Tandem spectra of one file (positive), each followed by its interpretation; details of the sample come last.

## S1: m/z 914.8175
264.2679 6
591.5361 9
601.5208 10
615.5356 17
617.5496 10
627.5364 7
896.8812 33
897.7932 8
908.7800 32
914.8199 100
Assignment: Level 3: TG 55:4 | C58H104O6 | [M+NH4]+. Observed at 10.6 min.
Peak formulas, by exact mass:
  264.2679 C18H34N+
  591.5361 C38H71O4+
  601.5208 C39H69O4+
  615.5356 C40H71O4+
  617.5496 C40H73O4+
  627.5364 C41H71O4+
  897.7932 C58H105O6+ loss of NH3
  914.8199 C58H108NO6+ (precursor)

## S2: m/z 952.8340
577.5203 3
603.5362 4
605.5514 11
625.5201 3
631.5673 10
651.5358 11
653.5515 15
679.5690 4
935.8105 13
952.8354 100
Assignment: Composition C61H110NO6+; not identified further. Class: Glycerolipids. Observed at 10.6 min.
Peak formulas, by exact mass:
  577.5203 C37H69O4+
  605.5514 C39H73O4+
  625.5201 C41H69O4+
  631.5673 C41H75O4+
  651.5358 C43H71O4+
  653.5515 C43H73O4+
  679.5690 C45H75O4+
  935.8105 C61H107O6+ loss of NH3
  952.8354 C61H110NO6+ (precursor)

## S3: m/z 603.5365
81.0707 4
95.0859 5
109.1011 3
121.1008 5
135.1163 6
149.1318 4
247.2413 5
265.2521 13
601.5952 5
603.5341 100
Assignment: Likely formula C39H72O5 ([M+H-H2O]+, ion C39H71O4+). Class: Glycerolipids. Observed at 10.6 min.
Peak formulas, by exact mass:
  81.0707 C6H9+
  95.0859 C7H11+
  109.1011 C8H13+
  121.1008 C9H13+
  135.1163 C10H15+
  149.1318 C11H17+
  247.2413 C18H31+
  265.2521 C18H33O+
  603.5341 C39H71O4+ (precursor)

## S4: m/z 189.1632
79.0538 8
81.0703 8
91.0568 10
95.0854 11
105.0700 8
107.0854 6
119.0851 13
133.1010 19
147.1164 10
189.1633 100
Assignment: Composition C14H21+; not identified further. Observed at 10.7 min.
Peak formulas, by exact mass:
  79.0538 C6H7+
  81.0703 C6H9+
  95.0854 C7H11+ loss of C7H10
  105.0700 C8H9+ loss of C6H12
  107.0854 C8H11+ loss of C6H10
  119.0851 C9H11+ loss of C5H10
  133.1010 C10H13+ loss of C4H8
  147.1164 C11H15+ loss of C3H6
  189.1633 C14H21+ (precursor)

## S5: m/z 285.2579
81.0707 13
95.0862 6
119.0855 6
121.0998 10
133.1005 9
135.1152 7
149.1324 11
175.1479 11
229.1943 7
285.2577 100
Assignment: Composition C21H33+; not identified further. Observed at 10.7 min.
Ranked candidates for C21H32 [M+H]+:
  C=C1CCC(=CC=C2CCCC3(C)C(C)CCC23)CC1C, p=0.06
  henicosa-3,6,9,12,15,18-hexaene, CCC=CCC=CCC=CCC=CCC=CCC=CCC, p=0.06
  none of these, p=0.88
Peak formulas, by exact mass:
  81.0707 C6H9+
  95.0862 C7H11+
  119.0855 C9H11+
  121.0998 C9H13+
  133.1005 C10H13+
  149.1324 C11H17+
  175.1479 C13H19+
  229.1943 C17H25+ loss of C4H8
  285.2577 C21H33+ (precursor)

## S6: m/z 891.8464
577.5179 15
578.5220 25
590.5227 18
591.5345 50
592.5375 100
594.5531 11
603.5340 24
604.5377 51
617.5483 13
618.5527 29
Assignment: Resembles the [M+NH4]+ spectrum of TG O-52:2 (m/z 862.8222); the precursor differs by +CH3N. Ion C56H111N2O5+, neutral C56H107NO5. The link is tentative. Observed at 10.8 min.

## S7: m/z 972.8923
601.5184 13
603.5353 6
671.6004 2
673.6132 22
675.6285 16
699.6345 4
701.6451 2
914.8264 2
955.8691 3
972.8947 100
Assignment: Level 3: TG 59:3 | C62H114O6 | [M+NH4]+. Sum composition; the individual chains are not resolved. Observed at 11.2 min.
Peak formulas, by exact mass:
  601.5184 C39H69O4+
  603.5353 C39H71O4+
  671.6004 C44H79O4+
  673.6132 C44H81O4+
  675.6285 C44H83O4+
  701.6451 C46H85O4+
  955.8691 C62H115O6+ loss of NH3
  972.8947 C62H118NO6+ (precursor)

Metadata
Preparation in this study: Serum lipid extraction.
Study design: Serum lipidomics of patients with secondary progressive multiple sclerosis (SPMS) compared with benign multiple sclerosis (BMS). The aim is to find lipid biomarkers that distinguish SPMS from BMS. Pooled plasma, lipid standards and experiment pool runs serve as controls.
Run type: pooled QC
Method: LC-QTOF positive mode
Title: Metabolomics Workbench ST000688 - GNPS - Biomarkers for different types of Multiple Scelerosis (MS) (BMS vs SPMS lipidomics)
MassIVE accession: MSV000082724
